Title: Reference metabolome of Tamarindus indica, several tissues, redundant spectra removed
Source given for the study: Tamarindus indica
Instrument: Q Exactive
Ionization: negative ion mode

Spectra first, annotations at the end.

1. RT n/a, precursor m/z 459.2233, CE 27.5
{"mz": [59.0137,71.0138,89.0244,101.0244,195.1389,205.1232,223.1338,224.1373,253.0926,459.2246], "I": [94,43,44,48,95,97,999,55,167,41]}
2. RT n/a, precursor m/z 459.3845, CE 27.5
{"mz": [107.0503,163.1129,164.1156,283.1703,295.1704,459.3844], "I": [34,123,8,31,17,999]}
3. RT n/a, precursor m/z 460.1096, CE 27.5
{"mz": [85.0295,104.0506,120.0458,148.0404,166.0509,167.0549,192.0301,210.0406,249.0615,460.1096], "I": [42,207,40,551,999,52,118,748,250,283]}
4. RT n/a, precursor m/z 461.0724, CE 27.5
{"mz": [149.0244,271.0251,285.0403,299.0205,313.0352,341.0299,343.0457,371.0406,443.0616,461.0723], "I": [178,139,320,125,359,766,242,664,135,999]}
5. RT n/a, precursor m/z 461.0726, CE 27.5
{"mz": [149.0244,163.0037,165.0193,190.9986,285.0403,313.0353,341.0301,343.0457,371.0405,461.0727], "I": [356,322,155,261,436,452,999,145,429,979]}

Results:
1 (459.2233): Ion C22H35O10-, likely [M-H]- of C22H36O10; structure open. Estimated probability 0.86.
Annotated peaks: m/z 59.0137 C2H3O2-; m/z 71.0138 C3H3O2-; m/z 89.0244 C3H5O3-; m/z 101.0244 C4H5O3-; m/z 195.1389 C12H19O2-; m/z 205.1232 C13H17O2-; m/z 223.1338 C13H19O3-; m/z 253.0926 C9H17O8-; m/z 459.2246 C22H35O10- (precursor)
2 (459.3845): The ion is C30H51O3-.
Annotated peaks: m/z 107.0503 C7H7O-; m/z 163.1129 C11H15O-; m/z 459.3844 C30H51O3- (precursor)
3 (460.1096): The ion is C18H22NO13-. Estimated probability 1.00.
Annotated peaks: m/z 85.0295 C4H5O2-; m/z 104.0506 C7H6N-; m/z 120.0458 C7H6NO-; m/z 148.0404 C8H6NO2-; m/z 166.0509 C8H8NO3-; m/z 192.0301 C9H6NO4-; m/z 210.0406 C9H8NO5-; m/z 249.0615 C9H13O8-; m/z 460.1096 C18H22NO13- (precursor)
4 (461.0724): Ion C21H17O12-, likely [M-H]- of C21H18O12; structure open. Estimated probability 0.98.
Annotated peaks: m/z 149.0244 C8H5O3-; m/z 285.0403 C15H9O6-; m/z 313.0352 C16H9O7-; m/z 341.0299 C17H9O8-; m/z 343.0457 C17H11O8-; m/z 371.0406 C18H11O9-; m/z 443.0616 C21H15O11-; m/z 461.0723 C21H17O12- (precursor)
5 (461.0726): Ion C21H17O12-, likely [M-H]- of C21H18O12; structure open.
Annotated peaks: m/z 149.0244 C8H5O3-; m/z 165.0193 C8H5O4-; m/z 285.0403 C15H9O6-; m/z 313.0353 C16H9O7-; m/z 341.0301 C17H9O8-; m/z 343.0457 C17H11O8-; m/z 371.0405 C18H11O9-; m/z 461.0727 C21H17O12- (precursor)
